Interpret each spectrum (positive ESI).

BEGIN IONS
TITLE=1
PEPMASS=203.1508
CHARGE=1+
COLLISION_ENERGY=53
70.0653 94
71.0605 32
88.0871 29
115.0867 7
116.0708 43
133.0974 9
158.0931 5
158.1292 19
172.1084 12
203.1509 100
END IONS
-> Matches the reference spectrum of Symmetric dimethylarginine. Formula C8H18N4O2, ion [M+H]+, structure CN=C(NC)NCCCC(N)C(=O)O. The spectrum does not separate it from N,N-dimethylarginine (CN(C)C(=N)NCCCC(N)C(=O)O). Eluted at 20.9 min.
Peak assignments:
- m/z 203.1509 C8H19N4O2+ precursor
- m/z 172.1084 C7H14N3O2+ (CH5N lost)
- m/z 158.1292 C7H16N3O+ (CH3NO lost)
- m/z 133.0974 C5H13N2O2+ (C3H6N2 lost)
- m/z 116.0708 C5H10NO2+ (C3H9N3 lost)
- m/z 115.0867 C5H11N2O+ (C3H8N2O lost)
- m/z 88.0871 C3H10N3+
- m/z 71.0605 C3H7N2+
- m/z 70.0653 C4H8N+

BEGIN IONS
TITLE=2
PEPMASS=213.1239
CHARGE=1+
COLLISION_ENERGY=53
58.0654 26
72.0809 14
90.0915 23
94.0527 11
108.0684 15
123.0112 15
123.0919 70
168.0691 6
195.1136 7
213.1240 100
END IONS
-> Best ion formula, uncertain: C10H17N2O3+. Eluted at 20.9 min.
Peak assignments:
- m/z 213.1240 C10H17N2O3+ precursor
- m/z 195.1136 C10H15N2O2+ (H2O lost)
- m/z 123.0919 C7H11N2+ (C3H6O3 lost)
- m/z 108.0684 C6H8N2+•
- m/z 94.0527 C5H6N2+•
- m/z 90.0915 C4H12NO+
- m/z 72.0809 C4H10N+
- m/z 58.0654 C3H8N+

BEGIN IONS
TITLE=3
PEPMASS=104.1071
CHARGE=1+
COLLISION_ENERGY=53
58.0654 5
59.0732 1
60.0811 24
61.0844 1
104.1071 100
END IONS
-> C5H14NO, seen as [M]+; assigned to Choline, C[N+](C)(C)CCO. Eluted at 21.0 min.
Peak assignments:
- m/z 104.1071 C5H14NO+ precursor
- m/z 60.0811 C3H10N+ protonated trimethylamine
- m/z 58.0654 C3H8N+ dimethyliminium
Chance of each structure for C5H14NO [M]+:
- Choline, C[N+](C)(C)CCO, p=93%
- not listed, p=7%

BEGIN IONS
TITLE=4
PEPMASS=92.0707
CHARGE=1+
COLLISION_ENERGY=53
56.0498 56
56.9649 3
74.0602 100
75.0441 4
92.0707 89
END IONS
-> Likely formula C3H9NO2 ([M+H]+, ion C3H10NO2+). Class: Organooxygen compounds. Eluted at 21.0 min.
Peak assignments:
- m/z 92.0707 C3H10NO2+ precursor
- m/z 74.0602 C3H8NO+ (H2O lost)
- m/z 56.0498 C3H6N+ (2 H2O lost)
Chance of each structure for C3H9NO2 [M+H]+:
- Serinol, NC(CO)CO, p=37%
- 3-aminopropane-1,2-diol, NCC(O)CO, p=21%
- not listed, p=42%

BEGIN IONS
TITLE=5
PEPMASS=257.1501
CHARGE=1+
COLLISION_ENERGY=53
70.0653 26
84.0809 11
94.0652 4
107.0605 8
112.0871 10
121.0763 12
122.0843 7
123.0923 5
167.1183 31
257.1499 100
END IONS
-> The ion is C12H21N2O4+. Another ion of the same compound would help confirm this. Eluted at 21.0 min.
Peak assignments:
- m/z 257.1499 C12H21N2O4+ precursor
- m/z 167.1183 C9H15N2O+ (C3H6O3 lost)
- m/z 123.0923 C7H11N2+
- m/z 122.0843 C7H10N2+•
- m/z 121.0763 C7H9N2+
- m/z 107.0605 C6H7N2+
- m/z 94.0652 C6H8N+
- m/z 84.0809 C5H10N+
- m/z 70.0653 C4H8N+

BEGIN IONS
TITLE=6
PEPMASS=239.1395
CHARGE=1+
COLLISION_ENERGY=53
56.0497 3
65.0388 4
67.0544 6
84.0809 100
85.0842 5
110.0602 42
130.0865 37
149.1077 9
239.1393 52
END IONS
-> Likely formula C12H18N2O3 ([M+H]+, ion C12H19N2O3+). Eluted at 21.0 min.
Peak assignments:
- m/z 239.1393 C12H19N2O3+ precursor
- m/z 149.1077 C9H13N2+ (C3H6O3 lost)
- m/z 130.0865 C6H12NO2+
- m/z 110.0602 C6H8NO+
- m/z 84.0809 C5H10N+
- m/z 67.0544 C5H7+
Chance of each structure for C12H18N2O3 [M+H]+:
- 2-amino-6-(2-methyl-4-oxopyridin-1-yl)hexanoic acid, Cc1cc(=O)ccn1CCCCC(N)C(=O)O, p=8%
- NC(CCCCNc1ccc(O)cc1)C(=O)O (in silico), p=3%
- not listed, p=89%

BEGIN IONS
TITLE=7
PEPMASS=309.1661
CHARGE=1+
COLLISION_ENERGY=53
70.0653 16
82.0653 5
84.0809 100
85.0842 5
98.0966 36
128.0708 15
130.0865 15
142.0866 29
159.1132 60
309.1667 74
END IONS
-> Likely formula C12H24N2O7 ([M+H]+, ion C12H25N2O7+). Eluted at 21.0 min.
Peak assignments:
- m/z 309.1667 C12H25N2O7+ precursor
- m/z 159.1132 C7H15N2O2+
- m/z 142.0866 C7H12NO2+
- m/z 130.0865 C6H12NO2+
- m/z 128.0708 C6H10NO2+
- m/z 98.0966 C6H12N+
- m/z 84.0809 C5H10N+
- m/z 82.0653 C5H8N+
- m/z 70.0653 C4H8N+
Chance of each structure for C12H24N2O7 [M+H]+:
- fructosyl-lysine, NC(CCCCNCC(=O)C(O)C(O)C(O)CO)C(=O)O, p=16%
- e-Fructoselysine, NC(CCCCNCC1(O)OC(CO)C(O)C1O)C(=O)O, p=5%
- NC(CCCCNCC1(O)OCC(O)C(O)C1O)C(=O)O, p=4%
- NCCCCC(NCC1(O)OCC(O)C(O)C1O)C(=O)O, p=3%
- not listed, p=72%

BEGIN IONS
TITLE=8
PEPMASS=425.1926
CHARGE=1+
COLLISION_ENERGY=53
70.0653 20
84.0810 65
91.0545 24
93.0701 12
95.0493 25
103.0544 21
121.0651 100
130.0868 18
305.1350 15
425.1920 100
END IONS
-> Formula C20H28N2O8 ([M+H]+), rings plus double bonds: 8. No structure assigned. Eluted at 21.0 min.
Peak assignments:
- m/z 425.1920 C20H29N2O8+ precursor
- m/z 305.1350 C12H21N2O7+
- m/z 130.0868 C6H12NO2+
- m/z 121.0651 C8H9O+
- m/z 103.0544 C8H7+
- m/z 95.0493 C6H7O+
- m/z 93.0701 C7H9+
- m/z 91.0545 C7H7+
- m/z 84.0810 C5H10N+
- m/z 70.0653 C4H8N+

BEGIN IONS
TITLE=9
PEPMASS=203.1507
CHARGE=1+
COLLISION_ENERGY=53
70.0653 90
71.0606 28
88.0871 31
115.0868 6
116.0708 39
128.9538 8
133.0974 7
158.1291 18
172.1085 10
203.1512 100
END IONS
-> Neutral formula C8H18N4O2 ([M+H]+); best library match Symmetric dimethylarginine, SMILES C(CCC(N)C(=O)O)NC(=NC)NC. Alternative with the same formula: N,N-dimethylarginine (CN(C)C(=N)NCCCC(N)C(=O)O). Eluted at 21.0 min.
Peak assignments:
- m/z 203.1512 C8H19N4O2+ precursor
- m/z 172.1085 C7H14N3O2+ (CH5N lost)
- m/z 158.1291 C7H16N3O+ (CH3NO lost)
- m/z 133.0974 C5H13N2O2+ (C3H6N2 lost)
- m/z 116.0708 C5H10NO2+ (C3H9N3 lost)
- m/z 115.0868 C5H11N2O+ (C3H8N2O lost)
- m/z 88.0871 C3H10N3+
- m/z 71.0606 C3H7N2+
- m/z 70.0653 C4H8N+

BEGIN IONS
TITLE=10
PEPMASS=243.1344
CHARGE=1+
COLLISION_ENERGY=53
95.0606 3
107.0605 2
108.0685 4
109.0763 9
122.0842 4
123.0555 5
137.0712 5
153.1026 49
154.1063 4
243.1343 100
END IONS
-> The ion is C11H19N2O4+. Eluted at 21.1 min.
Peak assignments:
- m/z 243.1343 C11H19N2O4+ precursor
- m/z 153.1026 C8H13N2O+ (C3H6O3 lost)
- m/z 137.0712 C7H9N2O+
- m/z 123.0555 C6H7N2O+
- m/z 109.0763 C6H9N2+
- m/z 107.0605 C6H7N2+
- m/z 95.0606 C5H7N2+

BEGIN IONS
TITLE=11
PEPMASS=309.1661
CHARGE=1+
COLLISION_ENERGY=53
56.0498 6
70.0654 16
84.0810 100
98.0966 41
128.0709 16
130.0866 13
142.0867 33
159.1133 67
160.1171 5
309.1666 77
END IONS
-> Likely formula C12H24N2O7 ([M+H]+, ion C12H25N2O7+). Eluted at 21.1 min.
Peak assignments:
- m/z 309.1666 C12H25N2O7+ precursor
- m/z 159.1133 C7H15N2O2+
- m/z 142.0867 C7H12NO2+
- m/z 130.0866 C6H12NO2+
- m/z 128.0709 C6H10NO2+
- m/z 98.0966 C6H12N+
- m/z 84.0810 C5H10N+
- m/z 70.0654 C4H8N+
- m/z 56.0498 C3H6N+
Chance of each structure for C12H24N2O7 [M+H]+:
- fructosyl-lysine, NC(CCCCNCC(=O)C(O)C(O)C(O)CO)C(=O)O, p=16%
- e-Fructoselysine, NC(CCCCNCC1(O)OC(CO)C(O)C1O)C(=O)O, p=5%
- NC(CCCCNCC1(O)OCC(O)C(O)C1O)C(=O)O, p=4%
- NCCCCC(NCC1(O)OCC(O)C(O)C1O)C(=O)O, p=3%
- not listed, p=72%

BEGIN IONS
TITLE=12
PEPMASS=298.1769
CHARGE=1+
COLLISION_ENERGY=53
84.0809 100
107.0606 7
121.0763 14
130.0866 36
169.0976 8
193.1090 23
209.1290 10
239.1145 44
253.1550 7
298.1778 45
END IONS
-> The ion is C14H24N3O4+. Eluted at 21.1 min.
Peak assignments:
- m/z 298.1778 C14H24N3O4+ precursor
- m/z 253.1550 C13H21N2O3+ (CH3NO lost)
- m/z 209.1290 C11H17N2O2+ (C3H7NO2 lost)
- m/z 169.0976 C8H13N2O2+
- m/z 130.0866 C6H12NO2+
- m/z 121.0763 C7H9N2+
- m/z 107.0606 C6H7N2+
- m/z 84.0809 C5H10N+

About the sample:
Source given for the study: Mus musculus
Mass spectrometer: Thermo Q Exactive Orbitrap
Sample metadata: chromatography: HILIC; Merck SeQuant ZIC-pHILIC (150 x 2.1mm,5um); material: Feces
Study: Human to mouse microbiota transfer model demonstrates disease-modifying effects of the short-chain fatty acid biotherapy modified microbiota
Accession: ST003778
